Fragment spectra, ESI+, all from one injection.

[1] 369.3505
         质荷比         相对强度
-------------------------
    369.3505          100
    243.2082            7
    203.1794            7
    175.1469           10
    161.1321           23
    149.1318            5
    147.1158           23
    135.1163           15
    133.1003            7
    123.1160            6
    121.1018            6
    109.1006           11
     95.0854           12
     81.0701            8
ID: Ion formula C27H45+; adduct and structure open. Likely class: Steroids and steroid derivatives. Eluted at 543 s.
Peaks: m/z 369.3505 precursor; m/z 203.1794 C15H23+; m/z 175.1469 C13H19+; m/z 161.1321 C12H17+; m/z 149.1318 C11H17+; m/z 147.1158 C11H15+; m/z 135.1163 C10H15+; m/z 133.1003 C10H13+; m/z 123.1160 C9H15+; m/z 109.1006 C8H13+; m/z 95.0854 C7H11+; m/z 81.0701 C6H9+

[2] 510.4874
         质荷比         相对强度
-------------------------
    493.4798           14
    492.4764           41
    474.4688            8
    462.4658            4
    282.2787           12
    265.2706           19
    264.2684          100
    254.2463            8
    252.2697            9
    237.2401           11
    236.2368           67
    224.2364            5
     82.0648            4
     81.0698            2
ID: ceramide; Cer 32:1;O2; C32H63NO3; [M+H]+. Sum composition; the individual chains are not resolved. Eluted at 486 s.
Peaks: m/z 492.4764 C32H62NO2+ (loss of H2O); m/z 462.4658 C31H60NO+ (loss of CH4O2); m/z 282.2787 C18H36NO+; m/z 264.2684 C18H34N+; m/z 254.2463 C16H32NO+; m/z 236.2368 C16H30N+; m/z 224.2364 C15H30N+; m/z 82.0648 C5H8N+

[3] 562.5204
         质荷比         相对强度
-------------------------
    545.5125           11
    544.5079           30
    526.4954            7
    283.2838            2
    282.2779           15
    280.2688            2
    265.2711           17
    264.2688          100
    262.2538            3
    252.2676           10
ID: Level 3: Cer 18:1;O2/18:2 | C36H67NO3 | [M+H]+. Eluted at 498 s.
Peaks: m/z 544.5079 C36H66NO2+ (loss of H2O); m/z 526.4954 C36H64NO+ (loss of 2 H2O); m/z 282.2779 C18H36NO+; m/z 264.2688 C18H34N+; m/z 252.2676 C17H34N+

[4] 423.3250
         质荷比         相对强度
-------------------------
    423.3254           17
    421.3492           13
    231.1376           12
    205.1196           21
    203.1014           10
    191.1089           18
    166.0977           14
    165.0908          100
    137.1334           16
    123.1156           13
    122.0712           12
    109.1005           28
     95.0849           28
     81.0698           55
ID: Ion formula C29H43O2+; adduct and structure open. Eluted at 475 s.
Ranked candidates: Vatiquinone, CC(C)=CCCC(C)=CCCC(C)=CCCC(C)(O)CCC1=C(C)C(=O)C(C)=C(C)C1=O as [M+H-H2O]+, p=0.30; CC(C)=CCCC(C)=CC=CC(C)=CCCC1(C)CCc2c(C)c(O)c(C)c(C)c2O1 as [M+H]+, p=0.10; other, p=0.60
Peaks: m/z 423.3254 precursor; m/z 231.1376 C15H19O2+; m/z 166.0977 C10H14O2+•; m/z 165.0908 C10H13O2+; m/z 123.1156 C9H15+; m/z 122.0712 C8H10O+•; m/z 109.1005 C8H13+; m/z 95.0849 C7H11+; m/z 81.0698 C6H9+

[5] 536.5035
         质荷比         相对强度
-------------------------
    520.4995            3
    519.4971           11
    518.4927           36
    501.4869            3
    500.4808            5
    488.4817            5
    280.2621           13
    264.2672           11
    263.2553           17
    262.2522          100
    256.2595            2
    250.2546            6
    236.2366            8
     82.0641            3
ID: Likely formula C34H65NO3 ([M+H]+, ion C34H66NO3+). Eluted at 491 s.
Peaks: m/z 518.4927 C34H64NO2+ (loss of H2O); m/z 500.4808 C34H62NO+ (loss of 2 H2O); m/z 488.4817 C33H62NO+ (loss of CH4O2); m/z 280.2621 C18H34NO+; m/z 264.2672 C18H34N+; m/z 262.2522 C18H32N+; m/z 236.2366 C16H30N+

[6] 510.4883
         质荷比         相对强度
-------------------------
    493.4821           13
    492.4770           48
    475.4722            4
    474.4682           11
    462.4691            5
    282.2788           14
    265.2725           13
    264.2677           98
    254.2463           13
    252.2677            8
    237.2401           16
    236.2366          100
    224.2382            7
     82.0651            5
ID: Cer 32:1;O2, C32H63NO3, [M+H]+; ceramide by its class-specific fragments. Eluted at 487 s.
Peaks: m/z 492.4770 C32H62NO2+ (loss of H2O); m/z 282.2788 C18H36NO+; m/z 264.2677 C18H34N+; m/z 254.2463 C16H32NO+; m/z 252.2677 C17H34N+; m/z 236.2366 C16H30N+; m/z 82.0651 C5H8N+

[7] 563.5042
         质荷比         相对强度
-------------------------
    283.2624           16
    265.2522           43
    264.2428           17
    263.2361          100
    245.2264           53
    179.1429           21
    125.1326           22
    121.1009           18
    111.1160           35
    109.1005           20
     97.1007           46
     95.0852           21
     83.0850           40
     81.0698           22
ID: Ion formula C36H67O4+; adduct and structure open. Likely class: Fatty Acyls. Eluted at 557 s.
Peaks: m/z 283.2624 C18H35O2+; m/z 265.2522 C18H33O+; m/z 263.2361 C18H31O+; m/z 245.2264 C18H29+; m/z 179.1429 C12H19O+; m/z 125.1326 C9H17+; m/z 121.1009 C9H13+; m/z 111.1160 C8H15+; m/z 109.1005 C8H13+; m/z 97.1007 C7H13+; m/z 95.0852 C7H11+; m/z 83.0850 C6H11+; m/z 81.0698 C6H9+

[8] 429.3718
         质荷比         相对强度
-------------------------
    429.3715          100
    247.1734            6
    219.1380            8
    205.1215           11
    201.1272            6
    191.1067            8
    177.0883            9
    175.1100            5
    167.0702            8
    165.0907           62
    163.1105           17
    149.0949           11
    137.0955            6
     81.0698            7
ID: Ion formula C29H49O2+; adduct and structure open. Likely class: Prenol lipids. Eluted at 487 s.
Ranked candidates for C29H48O2 [M+H]+: Cc1c(C)c2c(c(C)c1O)CCC(C)(C=CCC(C)CCCC(C)CCCC(C)C)O2, p=0.26; other, p=0.74
Peaks: m/z 429.3715 precursor; m/z 219.1380 C14H19O2+; m/z 205.1215 C13H17O2+; m/z 201.1272 C14H17O+; m/z 191.1067 C12H15O2+; m/z 165.0907 C10H13O2+; m/z 163.1105 C11H15O+; m/z 149.0949 C10H13O+; m/z 137.0955 C9H13O+; m/z 81.0698 C6H9+

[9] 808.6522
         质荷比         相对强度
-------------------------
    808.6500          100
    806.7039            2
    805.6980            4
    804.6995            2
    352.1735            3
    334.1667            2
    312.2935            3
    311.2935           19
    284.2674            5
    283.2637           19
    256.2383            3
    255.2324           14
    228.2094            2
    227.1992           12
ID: No annotation. Eluted at 470 s.

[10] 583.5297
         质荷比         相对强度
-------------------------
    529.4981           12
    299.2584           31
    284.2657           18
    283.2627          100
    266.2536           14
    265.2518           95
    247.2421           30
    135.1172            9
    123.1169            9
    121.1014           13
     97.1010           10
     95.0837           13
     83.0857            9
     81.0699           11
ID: Likely formula C36H70O5 ([M+H]+, ion C36H71O5+). Likely class: Fatty Acyls. Eluted at 502 s.
Ranked candidates for C36H70O5 [M+H]+: 12-(12-hydroxyoctadecanoyloxy)octadecanoic acid, CCCCCCC(O)CCCCCCCCCCC(=O)OC(CCCCCC)CCCCCCCCCCC(=O)O, p=0.13; 12-(7-hydroxyoctadecanoyloxy)octadecanoic acid, CCCCCCCCCCCC(O)CCCCCC(=O)OC(CCCCCC)CCCCCCCCCCC(=O)O, p=0.06; other, p=0.81
Peaks: m/z 529.4981 C36H65O2+ (loss of 3 H2O); m/z 299.2584 C18H35O3+; m/z 283.2627 C18H35O2+; m/z 265.2518 C18H33O+; m/z 247.2421 C18H31+; m/z 135.1172 C10H15+; m/z 123.1169 C9H15+; m/z 121.1014 C9H13+; m/z 97.1010 C7H13+; m/z 83.0857 C6H11+; m/z 81.0699 C6H9+

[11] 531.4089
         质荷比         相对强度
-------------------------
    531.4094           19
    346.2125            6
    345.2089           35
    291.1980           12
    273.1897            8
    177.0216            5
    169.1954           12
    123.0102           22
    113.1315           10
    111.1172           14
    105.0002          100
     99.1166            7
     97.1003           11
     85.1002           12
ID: C30H58O5S, [M+H]+, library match (level 2). SMILES CCCCCCCCCCCCOC(=O)CCSCCC(=O)OCCCCCCC(O)CCCCC Branching and double-bond position are not determined by this spectrum. Eluted at 476 s.
Peaks: m/z 531.4094 precursor; m/z 345.2089 C18H33O4S+; m/z 291.1980 C15H31O3S+; m/z 177.0216 C6H9O4S+; m/z 169.1954 C12H25+; m/z 123.0102 C3H7O3S+; m/z 113.1315 C8H17+; m/z 111.1172 C8H15+; m/z 105.0002 C3H5O2S+; m/z 99.1166 C7H15+; m/z 97.1003 C7H13+; m/z 85.1002 C6H13+

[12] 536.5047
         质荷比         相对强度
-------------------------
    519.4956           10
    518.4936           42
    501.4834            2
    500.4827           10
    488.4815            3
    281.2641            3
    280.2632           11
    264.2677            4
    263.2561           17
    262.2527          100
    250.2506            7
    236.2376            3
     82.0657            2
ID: Likely formula C34H65NO3 ([M+H]+, ion C34H66NO3+). Likely class: Sphingolipids. Eluted at 493 s.
Peaks: m/z 518.4936 C34H64NO2+ (loss of H2O); m/z 500.4827 C34H62NO+ (loss of 2 H2O); m/z 280.2632 C18H34NO+; m/z 264.2677 C18H34N+; m/z 262.2527 C18H32N+

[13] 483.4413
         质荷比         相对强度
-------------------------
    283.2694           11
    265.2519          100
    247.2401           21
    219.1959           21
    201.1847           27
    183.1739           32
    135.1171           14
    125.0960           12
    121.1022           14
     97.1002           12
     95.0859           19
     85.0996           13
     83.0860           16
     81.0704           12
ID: Likely formula C30H58O4 ([M+H]+, ion C30H59O4+). Eluted at 523 s.
Ranked candidates for C30H58O4 [M+H]+: 10-dodecanoyloxyoctadecanoic acid, CCCCCCCCCCCC(=O)OC(CCCCCCCC)CCCCCCCCC(=O)O, p=0.16; 12-dodecanoyloxyoctadecanoic acid, CCCCCCCCCCCC(=O)OC(CCCCCC)CCCCCCCCCCC(=O)O, p=0.08; 11-dodecanoyloxyoctadecanoic acid, CCCCCCCCCCCC(=O)OC(CCCCCCC)CCCCCCCCCC(=O)O, p=0.04; FAHFA 30:0, CCCCCCCCCCCC(=O)OC(CCCCCCCCC)CCCCCCCC(=O)O, p=0.04; 13-dodecanoyloxyoctadecanoic acid, CCCCCCCCCCCC(=O)OC(CCCCC)CCCCCCCCCCCC(=O)O, p=0.03; other, p=0.65
Peaks: m/z 265.2519 C18H33O+; m/z 247.2401 C18H31+; m/z 201.1847 C12H25O2+; m/z 183.1739 C12H23O+; m/z 135.1171 C10H15+; m/z 125.0960 C8H13O+; m/z 97.1002 C7H13+; m/z 95.0859 C7H11+; m/z 83.0860 C6H11+; m/z 81.0704 C6H9+

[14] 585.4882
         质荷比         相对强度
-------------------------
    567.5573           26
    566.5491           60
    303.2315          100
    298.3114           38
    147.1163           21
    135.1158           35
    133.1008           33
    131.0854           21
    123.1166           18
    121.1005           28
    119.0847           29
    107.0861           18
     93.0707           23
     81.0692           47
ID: Ion formula C38H65O4+; adduct and structure open. Eluted at 519 s.
Peaks: m/z 303.2315 C20H31O2+; m/z 147.1163 C11H15+; m/z 135.1158 C10H15+; m/z 133.1008 C10H13+; m/z 131.0854 C10H11+; m/z 123.1166 C9H15+; m/z 121.1005 C9H13+; m/z 119.0847 C9H11+; m/z 107.0861 C8H11+; m/z 81.0692 C6H9+

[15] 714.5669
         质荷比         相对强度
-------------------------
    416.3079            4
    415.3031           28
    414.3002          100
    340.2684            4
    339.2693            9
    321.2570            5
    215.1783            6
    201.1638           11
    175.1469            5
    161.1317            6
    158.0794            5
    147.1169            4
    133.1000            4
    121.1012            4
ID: Likely formula C44H75NO6 ([M+H]+, ion C44H76NO6+). Likely class: Steroids and steroid derivatives. Eluted at 482 s.
Ranked candidates for C44H75NO6 [M+H]+: CCCCCCCCC=CCCCCCCCC(=O)OC1CCC2(C)C(CCC3C2CC(O)C2(C)C(C(C)CCC(=O)NCC(=O)O)CCC32)C1 (in silico), p=0.10; CCCCCCCCC=CCCCCCCCC(=O)OC1CC2C(CCC3CC(O)CCC32C)C2CCC(C(C)CCC(=O)NCC(=O)O)C12C (in silico), p=0.03; other, p=0.87
Peaks: m/z 414.3002 C26H40NO3+; m/z 321.2570 C24H33+; m/z 215.1783 C16H23+; m/z 201.1638 C15H21+; m/z 175.1469 C13H19+; m/z 161.1317 C12H17+; m/z 147.1169 C11H15+

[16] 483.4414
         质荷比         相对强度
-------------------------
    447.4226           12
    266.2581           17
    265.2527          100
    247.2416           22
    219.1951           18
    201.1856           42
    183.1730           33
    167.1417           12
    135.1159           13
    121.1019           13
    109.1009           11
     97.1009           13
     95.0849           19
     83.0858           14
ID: Likely formula C30H58O4 ([M+H]+, ion C30H59O4+). Likely class: Fatty Acyls. Eluted at 521 s.
Ranked candidates for C30H58O4 [M+H]+: 10-dodecanoyloxyoctadecanoic acid, CCCCCCCCCCCC(=O)OC(CCCCCCCC)CCCCCCCCC(=O)O, p=0.16; 12-dodecanoyloxyoctadecanoic acid, CCCCCCCCCCCC(=O)OC(CCCCCC)CCCCCCCCCCC(=O)O, p=0.08; 11-dodecanoyloxyoctadecanoic acid, CCCCCCCCCCCC(=O)OC(CCCCCCC)CCCCCCCCCC(=O)O, p=0.04; FAHFA 30:0, CCCCCCCCCCCC(=O)OC(CCCCCCCCC)CCCCCCCC(=O)O, p=0.04; 13-dodecanoyloxyoctadecanoic acid, CCCCCCCCCCCC(=O)OC(CCCCC)CCCCCCCCCCCC(=O)O, p=0.03; other, p=0.65
Peaks: m/z 265.2527 C18H33O+; m/z 247.2416 C18H31+; m/z 219.1951 C12H27O3+; m/z 183.1730 C12H23O+; m/z 167.1417 C11H19O+; m/z 135.1159 C10H15+; m/z 109.1009 C8H13+; m/z 97.1009 C7H13+; m/z 95.0849 C7H11+; m/z 83.0858 C6H11+

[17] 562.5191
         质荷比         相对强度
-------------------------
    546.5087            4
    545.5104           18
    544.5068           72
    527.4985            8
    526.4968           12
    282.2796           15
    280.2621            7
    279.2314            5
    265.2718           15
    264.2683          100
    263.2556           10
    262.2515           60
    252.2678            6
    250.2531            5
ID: [M+H]+ of Cer 36:3;O2, C36H67NO3 (rule-based lipid annotation). Only the total of carbons and double bonds is known. Eluted at 496 s.
Peaks: m/z 544.5068 C36H66NO2+ (loss of H2O); m/z 526.4968 C36H64NO+ (loss of 2 H2O); m/z 280.2621 C18H34NO+; m/z 279.2314 C18H31O2+; m/z 264.2683 C18H34N+; m/z 262.2515 C18H32N+; m/z 252.2678 C17H34N+; m/z 250.2531 C17H32N+

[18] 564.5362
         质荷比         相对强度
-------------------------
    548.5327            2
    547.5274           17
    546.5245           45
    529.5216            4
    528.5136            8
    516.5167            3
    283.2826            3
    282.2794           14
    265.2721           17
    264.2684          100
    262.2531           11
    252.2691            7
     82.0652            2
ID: [M+H]+ of Cer 18:1;O2/18:1, C36H69NO3 (rule-based lipid annotation). Eluted at 528 s.
Peaks: m/z 546.5245 C36H68NO2+ (loss of H2O); m/z 528.5136 C36H66NO+ (loss of 2 H2O); m/z 282.2794 C18H36NO+; m/z 264.2684 C18H34N+; m/z 262.2531 C18H32N+

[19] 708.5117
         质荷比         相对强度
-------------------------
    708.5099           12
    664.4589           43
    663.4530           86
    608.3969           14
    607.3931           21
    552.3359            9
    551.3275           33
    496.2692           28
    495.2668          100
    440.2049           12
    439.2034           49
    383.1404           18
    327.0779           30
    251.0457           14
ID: Unknown. Eluted at 552 s.

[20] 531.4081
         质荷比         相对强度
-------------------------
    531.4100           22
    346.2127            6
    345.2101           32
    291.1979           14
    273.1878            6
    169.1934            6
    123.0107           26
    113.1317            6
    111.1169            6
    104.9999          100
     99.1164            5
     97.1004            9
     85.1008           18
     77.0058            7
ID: [M+H]+ of C30H58O5S; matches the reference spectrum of CCCCCCCCCCCCOC(=O)CCSCCC(=O)OCCCCCCC(O)CCCCC. Chain isomers are possible. Eluted at 477 s.
Peaks: m/z 531.4100 precursor; m/z 291.1979 C15H31O3S+; m/z 273.1878 C15H29O2S+; m/z 123.0107 C3H7O3S+; m/z 113.1317 C8H17+; m/z 111.1169 C8H15+; m/z 104.9999 C3H5O2S+; m/z 99.1164 C7H15+; m/z 97.1004 C7H13+; m/z 85.1008 C6H13+; m/z 77.0058 C2H5OS+

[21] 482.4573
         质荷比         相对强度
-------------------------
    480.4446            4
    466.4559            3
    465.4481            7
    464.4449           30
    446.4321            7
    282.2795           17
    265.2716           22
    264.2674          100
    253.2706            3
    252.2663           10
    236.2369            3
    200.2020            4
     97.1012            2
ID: ceramide; Cer 18:1;O2/12:0; C30H59NO3; [M+H]+. Eluted at 450 s.
Peaks: m/z 464.4449 C30H58NO2+ (loss of H2O); m/z 446.4321 C30H56NO+ (loss of 2 H2O); m/z 264.2674 C18H34N+

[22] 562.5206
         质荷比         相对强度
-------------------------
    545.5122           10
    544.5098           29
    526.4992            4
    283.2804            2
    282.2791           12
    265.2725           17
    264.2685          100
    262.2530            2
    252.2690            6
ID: Lipid: Cer 18:1;O2/18:2 (C36H67NO3, [M+H]+). Eluted at 497 s.
Peaks: m/z 282.2791 C18H36NO+; m/z 264.2685 C18H34N+

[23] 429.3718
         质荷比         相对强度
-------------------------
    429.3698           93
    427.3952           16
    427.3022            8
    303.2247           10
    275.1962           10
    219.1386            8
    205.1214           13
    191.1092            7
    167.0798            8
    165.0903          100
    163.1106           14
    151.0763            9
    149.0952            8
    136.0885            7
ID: Ion formula C29H49O2+; adduct and structure open. Eluted at 504 s.
Peaks: m/z 429.3698 precursor; m/z 205.1214 C13H17O2+; m/z 165.0903 C10H13O2+; m/z 163.1106 C11H15O+; m/z 149.0952 C10H13O+

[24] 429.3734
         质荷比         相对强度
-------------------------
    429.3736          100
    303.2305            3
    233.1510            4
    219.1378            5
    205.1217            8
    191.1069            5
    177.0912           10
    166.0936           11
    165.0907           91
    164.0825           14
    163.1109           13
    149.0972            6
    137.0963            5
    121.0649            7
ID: Ion formula C29H49O2+; adduct and structure open. Eluted at 540 s.
Peaks: m/z 429.3736 precursor; m/z 219.1378 C14H19O2+; m/z 205.1217 C13H17O2+; m/z 191.1069 C12H15O2+; m/z 177.0912 C11H13O2+; m/z 165.0907 C10H13O2+; m/z 164.0825 C10H12O2+•; m/z 163.1109 C11H15O+; m/z 137.0963 C9H13O+; m/z 121.0649 C8H9O+

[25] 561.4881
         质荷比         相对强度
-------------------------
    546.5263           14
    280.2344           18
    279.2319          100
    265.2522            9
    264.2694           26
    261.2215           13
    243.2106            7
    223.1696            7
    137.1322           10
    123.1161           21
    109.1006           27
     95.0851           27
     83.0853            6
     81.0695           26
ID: Ion formula C36H65O4+; adduct and structure open. Likely class: Fatty Acyls. Eluted at 533 s.
Peaks: m/z 279.2319 C18H31O2+; m/z 265.2522 C18H33O+; m/z 261.2215 C18H29O+; m/z 243.2106 C18H27+; m/z 137.1322 C10H17+; m/z 123.1161 C9H15+; m/z 109.1006 C8H13+; m/z 95.0851 C7H11+; m/z 83.0853 C6H11+; m/z 81.0695 C6H9+

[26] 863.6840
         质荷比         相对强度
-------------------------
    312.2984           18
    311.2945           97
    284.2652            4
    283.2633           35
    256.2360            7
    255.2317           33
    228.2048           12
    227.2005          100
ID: Not annotated. Eluted at 522 s.

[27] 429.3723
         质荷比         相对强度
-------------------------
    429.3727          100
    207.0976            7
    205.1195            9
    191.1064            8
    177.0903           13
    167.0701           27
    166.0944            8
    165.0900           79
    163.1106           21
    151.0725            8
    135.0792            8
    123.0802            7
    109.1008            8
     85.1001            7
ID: Ion formula C29H49O2+; adduct and structure open. Eluted at 488 s.
Peaks: m/z 429.3727 precursor; m/z 191.1064 C12H15O2+; m/z 177.0903 C11H13O2+; m/z 165.0900 C10H13O2+; m/z 163.1106 C11H15O+; m/z 135.0792 C9H11O+; m/z 123.0802 C8H11O+; m/z 109.1008 C8H13+; m/z 85.1001 C6H13+

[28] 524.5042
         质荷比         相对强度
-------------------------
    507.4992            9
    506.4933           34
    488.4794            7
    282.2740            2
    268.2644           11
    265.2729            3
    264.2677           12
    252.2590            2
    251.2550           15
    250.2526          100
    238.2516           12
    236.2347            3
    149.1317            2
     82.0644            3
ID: Likely formula C33H65NO3 ([M+H]+, ion C33H66NO3+). Likely class: Sphingolipids. Eluted at 507 s.
Peaks: m/z 506.4933 C33H64NO2+ (loss of H2O); m/z 488.4794 C33H62NO+ (loss of 2 H2O); m/z 264.2677 C18H34N+; m/z 250.2526 C17H32N+; m/z 238.2516 C16H32N+

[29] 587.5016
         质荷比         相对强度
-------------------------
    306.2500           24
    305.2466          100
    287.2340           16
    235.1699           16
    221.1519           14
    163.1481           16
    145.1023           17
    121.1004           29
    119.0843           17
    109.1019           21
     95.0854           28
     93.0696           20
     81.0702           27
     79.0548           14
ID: Ion formula C38H67O4+; adduct and structure open. Eluted at 543 s.
Peaks: m/z 305.2466 C20H33O2+; m/z 221.1519 C14H21O2+; m/z 163.1481 C12H19+; m/z 121.1004 C9H13+; m/z 119.0843 C9H11+; m/z 95.0854 C7H11+; m/z 93.0696 C7H9+; m/z 81.0702 C6H9+; m/z 79.0548 C6H7+

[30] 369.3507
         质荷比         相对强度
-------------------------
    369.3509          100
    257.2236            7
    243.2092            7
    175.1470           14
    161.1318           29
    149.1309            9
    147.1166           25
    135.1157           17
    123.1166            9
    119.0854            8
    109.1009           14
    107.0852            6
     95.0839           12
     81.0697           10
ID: Ion formula C27H45+; adduct and structure open. Eluted at 544 s.
Peaks: m/z 369.3509 precursor; m/z 243.2092 C18H27+; m/z 175.1470 C13H19+; m/z 161.1318 C12H17+; m/z 147.1166 C11H15+; m/z 135.1157 C10H15+; m/z 123.1166 C9H15+; m/z 119.0854 C9H11+; m/z 109.1009 C8H13+; m/z 107.0852 C8H11+; m/z 81.0697 C6H9+

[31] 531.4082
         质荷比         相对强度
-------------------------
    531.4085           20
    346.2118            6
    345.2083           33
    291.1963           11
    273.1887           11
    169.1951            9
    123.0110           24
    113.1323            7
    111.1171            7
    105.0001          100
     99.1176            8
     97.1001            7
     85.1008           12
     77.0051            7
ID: [M+H]+ of C30H58O5S; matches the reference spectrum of CCCCCCCCCCCCOC(=O)CCSCCC(=O)OCCCCCCC(O)CCCCC. Chain, branch and double-bond positions are not determined. Compound class: Organic acids and derivatives / Carboxylic acids and derivatives. Eluted at 478 s.
Peaks: m/z 531.4085 precursor; m/z 345.2083 C18H33O4S+; m/z 169.1951 C12H25+; m/z 123.0110 C3H7O3S+; m/z 113.1323 C8H17+; m/z 111.1171 C8H15+; m/z 105.0001 C3H5O2S+; m/z 97.1001 C7H13+; m/z 85.1008 C6H13+; m/z 77.0051 C2H5OS+

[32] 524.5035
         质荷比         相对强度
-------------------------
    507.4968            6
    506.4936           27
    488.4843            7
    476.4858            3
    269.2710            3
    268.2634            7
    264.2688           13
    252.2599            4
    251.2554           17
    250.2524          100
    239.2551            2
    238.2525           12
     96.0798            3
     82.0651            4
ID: Likely formula C33H65NO3 ([M+H]+, ion C33H66NO3+). Likely class: Sphingolipids. Eluted at 506 s.
Peaks: m/z 506.4936 C33H64NO2+ (loss of H2O); m/z 268.2634 C17H34NO+; m/z 264.2688 C18H34N+; m/z 250.2524 C17H32N+; m/z 238.2525 C16H32N+

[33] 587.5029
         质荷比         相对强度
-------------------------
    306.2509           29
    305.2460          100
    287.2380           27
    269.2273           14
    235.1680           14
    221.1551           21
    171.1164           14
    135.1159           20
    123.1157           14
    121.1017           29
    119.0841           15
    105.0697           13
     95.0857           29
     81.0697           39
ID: Ion formula C38H67O4+; adduct and structure open. Likely class: Fatty Acyls. Eluted at 542 s.
Peaks: m/z 305.2460 C20H33O2+; m/z 235.1680 C15H23O2+; m/z 171.1164 C13H15+; m/z 135.1159 C10H15+; m/z 123.1157 C9H15+; m/z 121.1017 C9H13+; m/z 105.0697 C8H9+; m/z 95.0857 C7H11+; m/z 81.0697 C6H9+

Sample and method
Species: Homo sapiens
MS platform: maXis
Material: feces (swab extract)
Extract: 90% ethanol
Method: RP C18 LC-MS/MS positive, maXis qTOF
Project: AMG 500 antibiotics 09222016
Keywords: Fecal, American Gut, antibiotic
